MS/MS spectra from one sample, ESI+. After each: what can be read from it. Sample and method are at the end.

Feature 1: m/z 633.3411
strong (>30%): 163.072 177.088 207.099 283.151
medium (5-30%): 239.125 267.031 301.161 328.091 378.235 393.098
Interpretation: No annotation. Retention time: 4.5 min.

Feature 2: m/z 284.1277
strong (>30%): 120.081 [C8H10N+ phenylalanine immonium] 166.086 [C9H12NO2+ (*NC(Cc1ccccc1)C(=O)O)]
medium (5-30%): 91.054 [C7H7+ benzyl/tropylium] 177.088 238.122 [C16H16NO+ loss of CH2O2]
weak (<5%): 121.084 149.059 [C9H9O2+ (*C(Cc1ccccc1)C(=O)O)] 167.089 284.128 [C17H18NO3+ (precursor)]
Interpretation: C17H17NO3, [M+H]+, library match (level 2). SMILES c1cccc(CC(NC(=O)Cc2ccccc2)C(=O)O)c1. (Carboxylic acids and derivatives). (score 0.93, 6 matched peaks). Retention time: 4.5 min.

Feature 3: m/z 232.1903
strong (>30%): 55.054 [C4H7+] 69.070 [C5H9+] 72.044 [C3H6NO+] 81.070 [C6H9+] 83.085 [C6H11+] 95.085 [C7H11+]
medium (5-30%): 93.070 [C7H9+] 97.065 [C6H9O+] 107.085 [C8H11+] 149.132 [C11H17+ loss of CH9NO3]
Interpretation: Composition C12H26NO3+; not identified further. (p = 0.91). Retention time: 4.6 min.

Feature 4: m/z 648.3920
strong (>30%): 648.392 [C31H55N5NaO8+ (precursor)]
medium (5-30%): 100.112 [C6H14N+] 324.189 [C14H27N3NaO4+] 378.235 534.325 [C25H45N5NaO6+]
weak (<5%): 197.089 [C7H14N2NaO3+] 212.128 [C11H18NO3+] 319.198 [C16H28N2NaO3+] 365.203 562.320 [C26H45N5NaO7+ loss of C5H10O]
Interpretation: Ion C31H55N5NaO8+, likely [M+Na]+ of C31H55N5O8; structure open. (p = 0.98). Retention time: 4.6 min.

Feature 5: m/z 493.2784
strong (>30%): 225.127 [C16H17O+] 267.137 [C18H19O2+] 285.148 [C18H21O3+] 315.158 [C19H23O4+]
medium (5-30%): 268.141 269.153 [C18H21O2+] 286.151 297.148 475.268 [C27H39O7+ loss of H2O] 493.279 [C27H41O8+ (precursor)]
Interpretation: Ion C27H41O8+, likely [M+H]+ of C27H40O8; structure open. (p = 0.92). Retention time: 4.6 min.

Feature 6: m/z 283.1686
strong (>30%): 169.101 [C13H13+] 183.116 [C14H15+] 223.148 [C17H19+ loss of C2H4O2] 265.158 [C19H21O+ loss of H2O] 283.169 [C19H23O2+ (precursor)]
medium (5-30%): 143.085 [C11H11+] 181.101 [C14H13+] 195.116 [C15H15+ loss of C4H8O2] 210.140 [C16H18+•] 247.147 [C19H19+ loss of 2 H2O]
Interpretation: Composition C19H23O2+; not identified further. (p = 0.99). Retention time: 4.8 min.

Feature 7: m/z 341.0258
strong (>30%): 182.117 309.000 341.027 [C15H10NaO8+ (precursor)]
medium (5-30%): 81.070 95.085 114.055 167.142 298.273 310.003 327.010 [C14H8NaO8+ loss of CH2]
Interpretation: Ion C15H10NaO8+, likely [M+Na]+ of C15H10O8; structure open. (p = 0.90). Retention time: 4.8 min.
Chance of each structure for C15H10O8 [M+Na]+: Lateropyrone, COC(=O)c1oc(=O)c2c(O)c3c(=O)cc(C)oc3cc2c1O: 0.22; 4-O-Carbomethoxylamellicolic anhydride, COC(=O)c1c(O)c2c3c(c(O)cc(O)c3c1C)C(=O)OC2=O: 0.15; not listed: 0.63

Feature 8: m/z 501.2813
strong (>30%): 483.271 [C27H40NaO6+ loss of H2O] 501.281 [C27H42NaO7+ (precursor)]
medium (5-30%): 59.049 [C3H7O+] 484.274
weak (<5%): 85.065 99.044 [C5H7O2+] 117.091 [C6H13O2+] 405.241 423.253 [C27H35O4+ loss of H7NaO3] 441.262 [C27H37O5+ loss of H5NaO2]
Interpretation: Ion C27H42NaO7+, likely [M+Na]+ of C27H42O7; structure open. Likely class: Steroids and steroid derivatives. (p = 0.98). Retention time: 4.8 min.
Chance of each structure for C27H42O7 [M+Na]+: CC(C)(O)CCC(O)C(C)(O)C1CCC2(O)C3=CC(=O)C4CC(=O)C(O)CC4(C)C3CCC12C: 0.27; CC1(C)CCC(C(C)(O)C2CCC3(O)C4=CC(=O)C5(O)CC(O)C(O)CC5(C)C4CCC23C)O1: 0.06; CC(C)(O)CCC(O)C(C)(O)C1CC=C2C3=C(CCC21C)C1(C)CC(O)C(O)CC1(O)C(=O)C3: 0.05; not listed: 0.62

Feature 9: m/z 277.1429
strong (>30%): 161.059 [C10H9O2+] 171.116 [C13H15+] 259.132 [C16H19O3+ loss of H2O] 277.143 [C16H21O4+ (precursor)]
medium (5-30%): 69.070 [C5H9+] 131.085 [C10H11+] 163.075 [C10H11O2+] 175.075 [C11H11O2+] 231.137 [C15H19O2+ loss of CH2O2] 245.117 [C15H17O3+ loss of CH4O]
Interpretation: Composition C16H21O4+; not identified further. (p = 0.99). Retention time: 4.9 min.

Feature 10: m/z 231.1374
strong (>30%): 231.137 [C15H19O2+ (precursor)]
medium (5-30%): 69.070 [C5H9+] 95.085 [C7H11+] 131.085 [C10H11+] 149.059 [C9H9O2+ loss of C6H10] 163.075 [C10H11O2+ loss of C5H8] 171.116 [C13H15+ loss of C2H4O2] 175.075 [C11H11O2+ loss of C4H8] 189.090 [C12H13O2+ loss of C3H6] 199.111 [C14H15O+ loss of CH4O]
Interpretation: Composition C15H19O2+; not identified further. (p = 1.00). Retention time: 4.9 min.

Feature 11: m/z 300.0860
strong (>30%): 282.075 [C16H12NO4+ loss of H2O] 300.086 [C16H14NO5+ (precursor)]
medium (5-30%): 259.059 [C14H11O5+ loss of C2H3N] 283.079
weak (<5%): 95.085 130.065 163.073 259.132
Interpretation: Composition C16H14NO5+; not identified further. (p = 0.99). Retention time: 4.9 min.

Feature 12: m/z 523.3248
strong (>30%): 285.184 [C19H25O2+] 345.205 [C21H29O4+] 363.216 [C21H31O5+]
medium (5-30%): 85.065 [C5H9O+] 113.059 [C6H9O2+] 267.174 [C19H23O+] 303.194 [C19H27O3+] 327.195 361.234 505.319
Interpretation: Ion C29H47O8+, likely [M+H]+ of C29H46O8; structure open. (p = 0.99). Retention time: 5.0 min.

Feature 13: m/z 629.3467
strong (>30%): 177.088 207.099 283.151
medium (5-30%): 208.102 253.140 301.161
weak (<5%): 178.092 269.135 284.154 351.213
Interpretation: No confident match or formula. Retention time: 5.0 min.

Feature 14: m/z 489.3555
strong (>30%): 71.049 [C4H7O+] 81.070 [C6H9+] 95.085 [C7H11+] 107.085 [C8H11+] 109.101 [C8H13+] 121.101 [C9H13+] 127.111 133.101 [C10H13+] 147.117 [C11H15+] 155.106
Interpretation: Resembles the [M+H-H2O]+ spectrum of alisol A 24-acetate (CC(=O)OC(C(O)CC(C)C1=C2CC(O)C3C4(C)CCC(=O)C(C)(C)C4CCC3(C)C2(C)CC1)C(C)(C)O, m/z 515.3731); the precursor differs by -C2H2. That gives C30H49O5+. The link is tentative. Retention time: 5.0 min.

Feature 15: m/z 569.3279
strong (>30%): 509.307 [C26H46NaO8+ loss of C2H4O2] 569.330 [C28H50NaO10+ (precursor)]
medium (5-30%): 353.193 [C17H30NaO6+] 510.311
weak (<5%): 195.099 273.131 354.196 439.230
Interpretation: Ion C28H50NaO10+, likely [M+Na]+ of C28H50O10; structure open. (p = 0.99). Retention time: 5.0 min.
Chance of each structure for C28H50O10 [M+Na]+: Cosmosporaside H, CC(=O)OC(CC(O)C(C)(O)CCC=C(C)C)C(C)=CCOC(C(O)CO)C(O)C(CO)OCC=C(C)C: 0.18; not listed: 0.82

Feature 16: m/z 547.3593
strong (>30%): 529.349 [C30H50NaO6+ loss of H2O] 547.360 [C30H52NaO7+ (precursor)]
medium (5-30%): 471.307 [C27H44NaO5+ loss of C3H8O2] 511.338 530.352
weak (<5%): 85.065 [C5H9O+] 113.059 [C6H9O2+] 273.075 485.359 [C29H50NaO4+ loss of CH2O3] 529.279
Interpretation: Ion C30H52NaO7+, likely [M+Na]+ of C30H52O7; structure open. (p = 0.98). Retention time: 5.1 min.

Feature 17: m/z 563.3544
strong (>30%): 563.354 [C30H52NaO8+ (precursor)]
medium (5-30%): 241.104 [C10H18NaO5+] 505.312 [C27H46NaO7+ loss of C3H6O] 545.344 [C30H50NaO7+ loss of H2O]
weak (<5%): 243.065 [C14H11O4+] 464.252 487.302 [C27H44NaO6+ loss of C3H8O2] 501.356 527.337 546.349
Interpretation: Ion C30H52NaO8+, likely [M+Na]+ of C30H52O8; structure open. (p = 0.95). Retention time: 5.1 min.

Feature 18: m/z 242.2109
strong (>30%): 67.054 [C5H7+] 69.070 [C5H9+] 81.070 [C6H9+] 83.085 [C6H11+] 95.085 [C7H11+] 97.101 [C7H13+] 109.101 [C8H13+] 123.117 [C9H15+] 189.164 [C14H21+ loss of 2 H2O + NH3] 207.174 [C14H23O+ loss of H2O + NH3]
Interpretation: Composition C14H28NO2+; not identified further. (p = 1.00). Retention time: 5.3 min.

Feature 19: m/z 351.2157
strong (>30%): 81.070 [C6H9+] 119.085 [C9H11+] 171.117 [C13H15+] 183.117 [C14H15+] 195.116 201.127 [C14H17O+] 261.163 [C20H21+ loss of H10O5] 279.174 [C20H23O+ loss of H8O4] 297.184 [C20H25O2+ loss of 3 H2O] 351.214 [C20H31O5+ (precursor)]
Interpretation: Composition C20H31O5+; not identified further. (p = 1.00). Retention time: 5.3 min.

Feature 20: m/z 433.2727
strong (>30%): 129.091 [C7H13O2+] 233.132 [C18H17+]
medium (5-30%): 69.070 [C5H9+] 81.070 [C6H9+] 83.085 [C6H11+] 95.085 [C7H11+] 111.080 [C7H11O+] 231.116 [C18H15+] 234.135 373.251 [C27H33O+ loss of C2H4O2]
Interpretation: Tentative composition C29H37O3+. (p = 0.59). Retention time: 5.3 min.

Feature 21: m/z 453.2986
strong (>30%): 69.070 [C5H9+] 81.070 [C6H9+] 95.085 [C7H11+] 109.101 [C8H13+] 167.085 [C13H11+] 179.085 [C14H11+] 193.101 [C15H13+] 205.101 [C16H13+] 231.116 [C18H15+] 233.132 [C18H17+]
Interpretation: Tentative composition C29H41O4+. (p = 0.63). Retention time: 5.3 min.

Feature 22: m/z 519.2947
strong (>30%): 133.101 [C10H13+] 317.174 [C19H25O4+]
medium (5-30%): 95.049 [C6H7O+] 209.132 [C16H17+] 251.143 [C18H19O+] 271.169 [C18H23O2+] 281.153 [C19H21O2+] 299.163 [C19H23O3+] 318.177 441.262 [C27H37O5+ loss of C2H6O3]
Interpretation: Composition C29H43O8+; not identified further. Likely class: Steroids and steroid derivatives. (p = 0.99). Retention time: 5.4 min.

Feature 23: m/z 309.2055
strong (>30%): 67.054 [C5H7+] 71.085 81.070 [C6H9+] 93.070 [C7H9+] 95.085 [C7H11+] 99.080 [C6H11O+] 109.101 [C8H13+] 273.184 [C18H25O2+ loss of 2 H2O] 291.195 [C18H27O3+ loss of H2O] 309.204 [C18H29O4+ (precursor)]
Interpretation: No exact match. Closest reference: FA 18:2;O3 ([M+H-2H2O]+ 293.2111), shifted by +15.9949 (+O). Ion formula C18H29O4+. The link is tentative. Retention time: 5.4 min.

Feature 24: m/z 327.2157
strong (>30%): 71.085 [C5H11+] 95.085 [C7H11+] 99.080 [C6H11O+] 109.101 [C8H13+] 119.085 [C9H11+] 137.096 [C9H13O+] 165.091 [C10H13O2+] 195.101 [C11H15O3+] 291.195 [C18H27O3+ loss of 2 H2O] 312.062
Interpretation: Composition C18H31O5+; not identified further. (p = 1.00). Retention time: 5.4 min.

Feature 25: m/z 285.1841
strong (>30%): 285.184 [C19H25O2+ (precursor)]
medium (5-30%): 143.085 [C11H11+] 171.116 [C13H15+] 191.106 [C12H15O2+ loss of C7H10] 212.156 [C16H20+•] 225.163 [C17H21+ loss of C2H4O2] 249.163 [C19H21+ loss of 2 H2O] 267.174 [C19H23O+ loss of H2O]
weak (<5%): 99.044 [C5H7O2+] 183.117 [C14H15+]
Interpretation: Composition C19H25O2+; not identified further. (p = 0.96). Retention time: 5.4 min.

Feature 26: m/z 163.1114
strong (>30%): 79.054 [C6H7+ loss of C5H8O] 93.070 [C7H9+ loss of C4H6O] 107.085 [C8H11+ loss of C3H4O] 121.101 [C9H13+ loss of C2H2O] 135.117 [C10H15+ loss of CO] 163.111 [C11H15O+ (precursor)]
medium (5-30%): 81.070 [C6H9+ loss of C5H6O] 119.085 [C9H11+ loss of C2H4O] 140.030 145.101 [C11H13+ loss of H2O]
Interpretation: Composition C11H15O+; not identified further. (p = 1.00). Retention time: 5.4 min.

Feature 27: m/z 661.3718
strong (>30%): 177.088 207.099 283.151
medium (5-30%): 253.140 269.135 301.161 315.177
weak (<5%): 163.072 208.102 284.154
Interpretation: Unknown. Retention time: 5.5 min.

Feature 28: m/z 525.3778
strong (>30%): 107.085 [C8H11+] 109.101 [C8H13+] 121.101 [C9H13+] 125.096 [C8H13O+] 127.112 [C8H15O+] 139.112 [C9H15O+] 143.106 [C8H15O2+] 484.274 485.286
medium (5-30%): 95.085 [C7H11+]
Interpretation: Ion C30H53O7+, likely [M+H]+ of C30H52O7; structure open. Likely class: Prenol lipids. (p = 0.91). Retention time: 5.6 min.
Chance of each structure for C30H52O7 [M+H]+: Pseudodehydrothyrsiferol, C=C(CCC(O)C1(C)CCC(C(C)(C)O)O1)C1CCC2OC(C3(C)CCC(C(C)(C)O)O3)CCC2(C)O1: 0.08; CC(CO)C1CCC(C)(C2CCC(C)(C3CCC(C4(C)CCC(C5(C)CCC(C(C)(C)O)O5)O4)O3)O2)O1: 0.03; not listed: 0.89

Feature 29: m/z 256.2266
strong (>30%): 67.054 [C5H7+] 69.070 [C5H9+] 81.070 [C6H9+] 83.085 [C6H11+] 95.085 [C7H11+] 97.101 [C7H13+] 109.101 [C8H13+] 121.101 [C9H13+] 203.179 [C15H23+ loss of 2 H2O + NH3] 221.190 [C15H25O+ loss of H2O + NH3]
Interpretation: Composition C15H30NO2+; not identified further. (p = 1.00). Retention time: 5.6 min.

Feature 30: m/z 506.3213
strong (>30%): 120.081 [C8H10N+] 198.221 [C13H28N+] 359.253 [C18H35N2O5+]
medium (5-30%): 70.029 [C3H4NO+] 244.227 [C14H30NO2+] 263.102 [C13H15N2O4+] 313.248 [C17H33N2O3+] 506.322 [C27H44N3O6+ (precursor)]
weak (<5%): 121.084 360.256
Interpretation: Ion C27H44N3O6+, likely [M+H]+ of C27H43N3O6; structure open. Likely class: Carboxylic acids and derivatives. (p = 0.99). Retention time: 5.7 min.

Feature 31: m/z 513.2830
strong (>30%): 95.049 [C6H7O+] 113.059 [C6H9O2+] 267.174 [C19H23O+] 295.205 [C21H27O+] 297.220 [C21H29O+] 391.262 [C27H35O2+] 495.273 [C30H39O6+ loss of H2O] 513.283 [C30H41O7+ (precursor)]
medium (5-30%): 97.065 [C6H9O+] 451.283 [C29H39O4+ loss of CH2O3]
Interpretation: Composition C30H41O7+; not identified further. (p = 0.97). Retention time: 5.8 min.

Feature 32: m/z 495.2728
strong (>30%): 97.065 [C6H9O+] 113.059 [C6H9O2+] 267.174 [C19H23O+] 295.205 [C21H27O+] 391.262 [C27H35O2+]
medium (5-30%): 95.049 [C6H7O+] 119.085 [C9H11+] 171.116 [C13H15+] 297.220 [C21H29O+] 495.272 [C30H39O6+ (precursor)]
Interpretation: Level 4: C30H39O6+. Co-elutes with scan 31, which gives this ion as a fragment: possibly formed in the source. Retention time: 5.8 min.

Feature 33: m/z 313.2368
strong (>30%): 67.054 [C5H7+] 69.070 [C5H9+] 81.070 [C6H9+] 83.085 [C6H11+] 93.070 [C7H9+] 95.085 [C7H11+] 107.085 [C8H11+] 125.096 [C8H13O+] 277.216 [C18H29O2+ loss of 2 H2O]
medium (5-30%): 123.117 [C9H15+]
Interpretation: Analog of FA 18:2;O; mass difference +15.9949, +O. Ion C18H33O4+, neutral C18H32O4. The link is tentative. Retention time: 5.9 min.

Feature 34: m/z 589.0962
strong (>30%): 231.028 [C12H7O5+] 259.059 [C14H11O5+] 313.033 [C16H9O7+] 441.059 [C25H13O8+] 469.054 470.061 [C26H14O9+•] 511.065 [C28H15O10+ loss of C2H6O3] 515.059 [C27H15O11+ loss of C3H6O2] 571.085 [C30H19O12+ loss of H2O] 589.096 [C30H21O13+ (precursor)]
Interpretation: Composition C30H21O13+; not identified further. Likely class: Naphthopyrans. (p = 0.99). Retention time: 5.9 min.

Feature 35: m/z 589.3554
strong (>30%): 589.356 [C29H50N4NaO7+ (precursor)]
medium (5-30%): 461.298 544.335 [C28H47N3NaO6+ loss of CH3NO]
weak (<5%): 293.146 [C13H22N2NaO4+] 330.239 [C19H33NNaO2+] 421.204 [C18H30N4NaO6+] 442.304 [C24H41N3NaO3+] 443.287 462.302 572.329 [C29H47N3NaO7+ loss of NH3]
Interpretation: Ion C29H50N4NaO7+, likely [M+Na]+ of C29H50N4O7; structure open. (p = 0.97). Retention time: 6.0 min.

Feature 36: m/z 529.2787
strong (>30%): 95.049 [C6H7O+] 283.169 [C19H23O2+] 407.257 [C27H35O3+]
medium (5-30%): 67.054 [C5H7+] 95.085 [C7H11+] 113.060 [C6H9O2+] 189.091 [C12H13O2+] 284.172 408.261 511.267 [C30H39O7+ loss of H2O]
Interpretation: Composition C30H41O8+; not identified further. (p = 0.97). Retention time: 6.0 min.

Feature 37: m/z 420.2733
strong (>30%): 135.080 [C9H11O+]
medium (5-30%): 136.084 153.054 [C8H9O3+] 267.137 315.162 333.173 379.178 380.139
weak (<5%): 334.176 351.183
Interpretation: Ion C24H38NO5+, likely [M+NH4]+ of C24H34O5; structure open. Likely class: Benzene and substituted derivatives. (p = 0.91). Retention time: 6.1 min.

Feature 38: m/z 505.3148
strong (>30%): 191.106 [C12H15O2+] 225.163 [C17H21+] 249.163 [C19H21+] 267.174 [C19H23O+] 285.184 [C19H25O2+] 487.304 [C29H43O6+ loss of H2O]
medium (5-30%): 85.065 [C5H9O+] 143.085 [C11H11+] 161.096 [C11H13O+] 173.096 [C12H13O+]
Interpretation: Ion C29H45O7+, likely [M+H]+ of C29H44O7; structure open. (p = 0.90). Retention time: 6.1 min.

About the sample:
Species: Alternaria
Acquired on: Q Exactive
Study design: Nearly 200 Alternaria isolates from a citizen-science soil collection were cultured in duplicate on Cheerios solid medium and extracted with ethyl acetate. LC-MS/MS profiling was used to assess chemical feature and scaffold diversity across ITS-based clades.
Extract: ethyl acetate
Material: fungal culture extract
Method: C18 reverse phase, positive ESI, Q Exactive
Time: 3 weeks
Study: Chemical and Genetic Fungal Diversity
Accession: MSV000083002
